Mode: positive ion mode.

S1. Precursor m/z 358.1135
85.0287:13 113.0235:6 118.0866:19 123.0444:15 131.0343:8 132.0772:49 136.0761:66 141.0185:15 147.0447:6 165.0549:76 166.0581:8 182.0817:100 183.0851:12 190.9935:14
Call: Ion C15H20NO9+, likely [M+H]+ of C15H19NO9; structure open. Class: Carboxylic acids and derivatives. Confidence 0.96. Eluted at 0.9 min.
Structure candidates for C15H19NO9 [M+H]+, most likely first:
NC(Cc1ccc(OC2OC(C(=O)O)C(O)C(O)C2O)cc1)C(=O)O (in silico): 0.07
O=C(O)C(Cc1ccc(O)cc1)NC1OC(C(=O)O)C(O)C(O)C1O (in silico): 0.06
other: 0.87
Annotated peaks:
m/z 85.0287 C4H5O2+
m/z 113.0235 C5H5O3+
m/z 118.0866 C5H12NO2+
m/z 123.0444 C7H7O2+
m/z 131.0343 C5H7O4+
m/z 136.0761 C8H10NO+
m/z 141.0185 C6H5O4+
m/z 147.0447 C9H7O2+
m/z 165.0549 C9H9O3+ (C6H11NO6 lost)
m/z 182.0817 C9H12NO3+ (C6H8O6 lost)

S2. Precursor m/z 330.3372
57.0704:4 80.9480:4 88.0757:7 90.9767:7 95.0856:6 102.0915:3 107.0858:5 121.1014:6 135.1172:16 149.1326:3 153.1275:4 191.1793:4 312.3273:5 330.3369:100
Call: Ion formula C20H44NO2+; adduct and structure open. Confidence 0.98. Eluted at 5.8 min.
Annotated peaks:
m/z 57.0704 C4H9+
m/z 95.0856 C7H11+
m/z 107.0858 C8H11+
m/z 121.1014 C9H13+
m/z 135.1172 C10H15+ (C10H29NO2 lost)
m/z 149.1326 C11H17+ (C9H27NO2 lost)
m/z 153.1275 C10H17O+ (C10H27NO lost)
m/z 312.3273 C20H42NO+ (H2O lost)
m/z 330.3369 C20H44NO2+ precursor

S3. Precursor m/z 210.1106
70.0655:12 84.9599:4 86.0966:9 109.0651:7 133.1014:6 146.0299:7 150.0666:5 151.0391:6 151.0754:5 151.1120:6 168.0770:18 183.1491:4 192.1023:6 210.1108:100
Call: Ion formula C9H17NNaO3+; adduct and structure open. Another ion of the same compound would help confirm this. Confidence 0.96. Eluted at 3.5 min.
Annotated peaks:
m/z 70.0655 C4H8N+ (C5H9NaO3 lost)
m/z 86.0966 C5H12N+ (C4H5NaO3 lost)
m/z 109.0651 C7H9O+ (C2H8NNaO2 lost)
m/z 151.0754 C9H11O2+ (H6NNaO lost)
m/z 210.1108 C9H17NNaO3+ precursor

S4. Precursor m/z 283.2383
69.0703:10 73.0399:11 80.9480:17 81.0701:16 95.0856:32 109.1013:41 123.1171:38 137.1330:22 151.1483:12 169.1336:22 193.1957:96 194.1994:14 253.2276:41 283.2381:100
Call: Tentative composition C16H31N2O2+. Confidence 0.87. Eluted at 5.2 min.
Annotated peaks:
m/z 69.0703 C5H9+
m/z 73.0399 C2H5N2O+
m/z 81.0701 C6H9+
m/z 95.0856 C7H11+ (C9H20N2O2 lost)
m/z 109.1013 C8H13+ (C8H18N2O2 lost)
m/z 123.1171 C9H15+ (C7H16N2O2 lost)
m/z 137.1330 C10H17+ (C6H14N2O2 lost)
m/z 151.1483 C11H19+ (C5H12N2O2 lost)
m/z 169.1336 C9H17N2O+ (C7H14O lost)
m/z 193.1957 C14H25+ (C2H6N2O2 lost)
m/z 253.2276 C15H29N2O+ (CH2O lost)
m/z 283.2381 C16H31N2O2+ precursor

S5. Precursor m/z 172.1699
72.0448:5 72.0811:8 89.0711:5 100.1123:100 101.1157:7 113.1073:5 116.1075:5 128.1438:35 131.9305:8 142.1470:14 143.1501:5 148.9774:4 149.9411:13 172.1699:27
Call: Ion C10H22NO+, likely [M+H]+ of C10H21NO; structure open. Confidence 0.91. Eluted at 5.3 min.
Annotated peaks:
m/z 72.0448 C3H6NO+ (C7H16 lost)
m/z 72.0811 C4H10N+ (C6H12O lost)
m/z 100.1123 C6H14N+ (C4H8O lost)
m/z 116.1075 C6H14NO+ (C4H8 lost)
m/z 128.1438 C8H18N+ (C2H4O lost)
m/z 172.1699 C10H22NO+ precursor

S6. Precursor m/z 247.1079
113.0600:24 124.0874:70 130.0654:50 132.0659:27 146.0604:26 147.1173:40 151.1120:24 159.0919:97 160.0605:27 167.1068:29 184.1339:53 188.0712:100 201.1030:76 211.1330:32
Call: Ion C13H15N2O3+, likely [M+H]+ of C13H14N2O3; structure open. Confidence 0.99. Eluted at 3.8 min.
Structure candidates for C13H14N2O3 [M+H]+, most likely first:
N-Acetyltryptophan, CC(=O)NC(Cc1c[nH]c2ccccc12)C(=O)O: 0.17
other: 0.83
Annotated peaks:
m/z 113.0600 C6H9O2+ (C7H6N2O lost)
m/z 130.0654 C9H8N+ (C4H7NO3 lost)
m/z 132.0659 C5H10NO3+ (C8H5N lost)
m/z 146.0604 C9H8NO+ (C4H7NO2 lost)
m/z 147.1173 C11H15+ (C2N2O3 lost)
m/z 151.1120 C10H15O+ (C3N2O2 lost)
m/z 159.0919 C10H11N2+ (C3H4O3 lost)
m/z 188.0712 C11H10NO2+ (C2H5NO lost)
m/z 201.1030 C12H13N2O+ (CH2O2 lost)

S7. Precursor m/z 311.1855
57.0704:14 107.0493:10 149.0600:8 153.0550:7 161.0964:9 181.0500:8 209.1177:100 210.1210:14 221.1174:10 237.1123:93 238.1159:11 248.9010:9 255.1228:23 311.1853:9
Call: Tentative composition C17H27O5+. Confidence 0.58. Eluted at 5.6 min.
Annotated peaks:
m/z 57.0704 C4H9+
m/z 107.0493 C7H7O+
m/z 149.0600 C9H9O2+ (C8H18O3 lost)
m/z 153.0550 C8H9O3+ (C9H18O2 lost)
m/z 161.0964 C11H13O+ (C6H14O4 lost)
m/z 181.0500 C9H9O4+ (C8H18O lost)
m/z 209.1177 C12H17O3+ (C5H10O2 lost)
m/z 221.1174 C13H17O3+ (C4H10O2 lost)
m/z 237.1123 C13H17O4+ (C4H10O lost)
m/z 255.1228 C13H19O5+ (C4H8 lost)
m/z 311.1853 C17H27O5+ precursor

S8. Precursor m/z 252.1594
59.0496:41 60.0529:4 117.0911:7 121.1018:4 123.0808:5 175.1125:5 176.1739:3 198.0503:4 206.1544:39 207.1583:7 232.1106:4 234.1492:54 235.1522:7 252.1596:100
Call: Ion C14H22NO3+, likely [M+H]+ of C14H21NO3; structure open. Confidence 0.85. Eluted at 3.7 min.
Structure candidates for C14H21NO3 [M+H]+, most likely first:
CC(C)CC(NCCc1ccc(O)cc1)C(=O)O: 0.10
8-(5-hydroxy-6-methyl-2-pyridinyl)octanoic acid, Cc1nc(CCCCCCCC(=O)O)ccc1O: 0.06
2-[(2-hydroxy-2-phenylethyl)amino]-4-methylpentanoic acid, CC(C)CC(NCC(O)c1ccccc1)C(=O)O: 0.05
other: 0.79
Annotated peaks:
m/z 59.0496 C3H7O+ (C11H15NO2 lost)
m/z 117.0911 C6H13O2+ (C8H9NO lost)
m/z 121.1018 C9H13+ (C5H9NO3 lost)
m/z 123.0808 C8H11O+ (C6H11NO2 lost)
m/z 175.1125 C12H15O+ (C2H7NO2 lost)
m/z 206.1544 C13H20NO+ (CH2O2 lost)
m/z 234.1492 C14H20NO2+ (H2O lost)
m/z 252.1596 C14H22NO3+ precursor

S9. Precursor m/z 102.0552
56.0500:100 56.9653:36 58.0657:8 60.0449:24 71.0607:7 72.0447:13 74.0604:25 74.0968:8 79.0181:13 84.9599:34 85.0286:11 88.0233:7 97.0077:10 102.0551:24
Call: Ion formula C4H8NO2+; adduct and structure open. May be an in-source fragment. Confidence 1.00. Eluted at 1.4 min.
Annotated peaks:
m/z 56.0500 C3H6N+ (CH2O2 lost)
m/z 58.0657 C3H8N+ (CO2 lost)
m/z 60.0449 C2H6NO+ (C2H2O lost)
m/z 72.0447 C3H6NO+ (CH2O lost)
m/z 74.0604 C3H8NO+ (CO lost)
m/z 85.0286 C4H5O2+ (NH3 lost)
m/z 102.0551 C4H8NO2+ precursor

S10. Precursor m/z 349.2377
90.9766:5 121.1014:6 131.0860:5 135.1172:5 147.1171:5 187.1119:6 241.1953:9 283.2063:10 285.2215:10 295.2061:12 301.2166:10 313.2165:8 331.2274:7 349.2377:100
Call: Ion formula C21H33O4+; adduct and structure open. Confidence 1.00. Eluted at 3.9 min.
Annotated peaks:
m/z 121.1014 C9H13+
m/z 131.0860 C10H11+
m/z 135.1172 C10H15+
m/z 147.1171 C11H15+
m/z 187.1119 C13H15O+ (C8H18O3 lost)
m/z 241.1953 C18H25+ (C3H8O4 lost)
m/z 283.2063 C20H27O+ (CH6O3 lost)
m/z 285.2215 C20H29O+ (CH2O2 + H2O lost)
m/z 295.2061 C21H27O+ (3 H2O lost)
m/z 301.2166 C20H29O2+ (CH4O2 lost)
m/z 313.2165 C21H29O2+ (2 H2O lost)
m/z 331.2274 C21H31O3+ (H2O lost)
m/z 349.2377 C21H33O4+ precursor

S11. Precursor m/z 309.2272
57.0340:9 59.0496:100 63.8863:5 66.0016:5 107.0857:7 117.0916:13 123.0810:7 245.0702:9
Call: Ion C15H33O6+, likely [M+H]+ of C15H32O6; structure open. Class: Organooxygen compounds. Confidence 0.98. Eluted at 4.0 min.
Structure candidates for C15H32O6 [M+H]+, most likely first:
PPG (5), CC(O)COC(C)COC(C)COC(C)COC(C)CO: 0.28
CC(O)COCC(C)OC(C)COCC(C)OC(C)CO: 0.08
CC(O)COC(C)COCC(C)OCC(C)OCC(C)O: 0.04
OCCCOCCCOCCCOCCCOCCCO: 0.03
other: 0.57
Annotated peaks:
m/z 57.0340 C3H5O+
m/z 59.0496 C3H7O+
m/z 107.0857 C8H11+
m/z 117.0916 C6H13O2+ (C9H20O4 lost)
m/z 123.0810 C8H11O+ (C7H22O5 lost)

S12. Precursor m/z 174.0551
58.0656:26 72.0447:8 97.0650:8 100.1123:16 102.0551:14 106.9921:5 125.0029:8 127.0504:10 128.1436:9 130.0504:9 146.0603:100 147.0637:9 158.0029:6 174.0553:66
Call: Ion C10H8NO2+, likely [M+H]+ of C10H7NO2; structure open. Confidence 0.90. Eluted at 2.9 min.
Structure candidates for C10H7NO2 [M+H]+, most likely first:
2-quinolinecarboxylic acid, O=C(O)c1ccc2ccccc2n1: 0.39
other: 0.61
Annotated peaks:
m/z 146.0603 C9H8NO+ (CO lost)
m/z 174.0553 C10H8NO2+ precursor

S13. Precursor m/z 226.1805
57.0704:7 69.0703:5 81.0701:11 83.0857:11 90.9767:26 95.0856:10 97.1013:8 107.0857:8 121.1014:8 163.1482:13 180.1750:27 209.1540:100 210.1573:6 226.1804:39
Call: Ion formula C13H24NO2+; adduct and structure open. Confidence 0.98. Eluted at 4.8 min.
Annotated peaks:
m/z 57.0704 C4H9+ (C9H15NO2 lost)
m/z 69.0703 C5H9+ (C8H15NO2 lost)
m/z 81.0701 C6H9+ (C7H15NO2 lost)
m/z 83.0857 C6H11+ (C7H13NO2 lost)
m/z 95.0856 C7H11+ (C6H13NO2 lost)
m/z 97.1013 C7H13+ (C6H11NO2 lost)
m/z 107.0857 C8H11+ (C5H13NO2 lost)
m/z 121.1014 C9H13+ (C4H11NO2 lost)
m/z 163.1482 C12H19+ (CH5NO2 lost)
m/z 180.1750 C12H22N+ (CH2O2 lost)
m/z 209.1540 C13H21O2+ (NH3 lost)
m/z 226.1804 C13H24NO2+ precursor

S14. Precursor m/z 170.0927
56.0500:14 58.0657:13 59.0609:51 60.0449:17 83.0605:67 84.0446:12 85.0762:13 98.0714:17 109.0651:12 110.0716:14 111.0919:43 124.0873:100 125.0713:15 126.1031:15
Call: Ion C7H12N3O2+, likely [M+H]+ of C7H11N3O2; structure open. Confidence 0.79. Eluted at 9.1 min.
Structure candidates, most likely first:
1-Methyl-L-histidine, Cn1cnc(CC(N)C(=O)O)c1 as [M+H]+: 0.06
3-methylhistidine, C[n+]1c[nH]cc1CC(N)C(=O)O as [M+H]+: 0.06
2-(1H-imidazol-5-ylmethylamino)propanoic acid, CC(NCc1cnc[nH]1)C(=O)O as [M+H]+: 0.04
other: 0.84
Annotated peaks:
m/z 56.0500 C3H6N+ (C4H6N2O2 lost)
m/z 58.0657 C3H8N+ (C4H4N2O2 lost)
m/z 59.0609 C2H7N2+ (C5H5NO2 lost)
m/z 60.0449 C2H6NO+ (C5H6N2O lost)
m/z 83.0605 C4H7N2+ (C3H5NO2 lost)
m/z 84.0446 C4H6NO+ (C3H6N2O lost)
m/z 85.0762 C4H9N2+ (C3H3NO2 lost)
m/z 98.0714 C4H8N3+ (C3H4O2 lost)
m/z 110.0716 C5H8N3+ (C2H4O2 lost)
m/z 111.0919 C6H11N2+ (CHNO2 lost)
m/z 124.0873 C6H10N3+ (CH2O2 lost)
m/z 125.0713 C6H9N2O+ (CH3NO lost)
m/z 126.1031 C6H12N3+ (CO2 lost)

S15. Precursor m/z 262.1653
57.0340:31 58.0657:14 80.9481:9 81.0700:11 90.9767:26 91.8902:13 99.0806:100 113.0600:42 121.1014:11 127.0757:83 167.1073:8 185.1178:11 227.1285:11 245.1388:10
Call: Ion C12H24NO5+, likely [M+NH4]+ of C12H20O5; structure open. Confidence 0.92. Eluted at 4.1 min.
Annotated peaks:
m/z 57.0340 C3H5O+
m/z 81.0700 C6H9+ (C6H15NO5 lost)
m/z 99.0806 C6H11O+ (C6H13NO4 lost)
m/z 113.0600 C6H9O2+ (C6H15NO3 lost)
m/z 121.1014 C9H13+ (C3H11NO5 lost)
m/z 127.0757 C7H11O2+ (C5H13NO3 lost)
m/z 167.1073 C10H15O2+ (C2H9NO3 lost)
m/z 185.1178 C10H17O3+ (C2H7NO2 lost)
m/z 227.1285 C12H19O4+ (H2O + NH3 lost)
m/z 245.1388 C12H21O5+ (NH3 lost)

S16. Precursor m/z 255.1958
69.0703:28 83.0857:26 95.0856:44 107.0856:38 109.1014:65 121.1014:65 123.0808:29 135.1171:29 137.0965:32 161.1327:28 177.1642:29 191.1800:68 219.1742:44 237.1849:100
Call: Ion formula C15H27O3+; adduct and structure open. Confidence 1.00. Eluted at 5.7 min.
Annotated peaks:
m/z 69.0703 C5H9+ (C10H18O3 lost)
m/z 83.0857 C6H11+ (C9H16O3 lost)
m/z 95.0856 C7H11+ (C8H16O3 lost)
m/z 107.0856 C8H11+ (C7H16O3 lost)
m/z 109.1014 C8H13+ (C7H14O3 lost)
m/z 121.1014 C9H13+ (C6H14O3 lost)
m/z 123.0808 C8H11O+ (C7H16O2 lost)
m/z 135.1171 C10H15+ (C5H12O3 lost)
m/z 137.0965 C9H13O+ (C6H14O2 lost)
m/z 161.1327 C12H17+ (C3H10O3 lost)
m/z 177.1642 C13H21+ (C2H6O3 lost)
m/z 191.1800 C14H23+ (CH2O2 + H2O lost)
m/z 219.1742 C15H23O+ (2 H2O lost)
m/z 237.1849 C15H25O2+ (H2O lost)

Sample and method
Sample origin: Rattus norvegicus
Acquired on: Q Exactive
Sex: female
Project: Nicotine Feeding Response Metabolomics
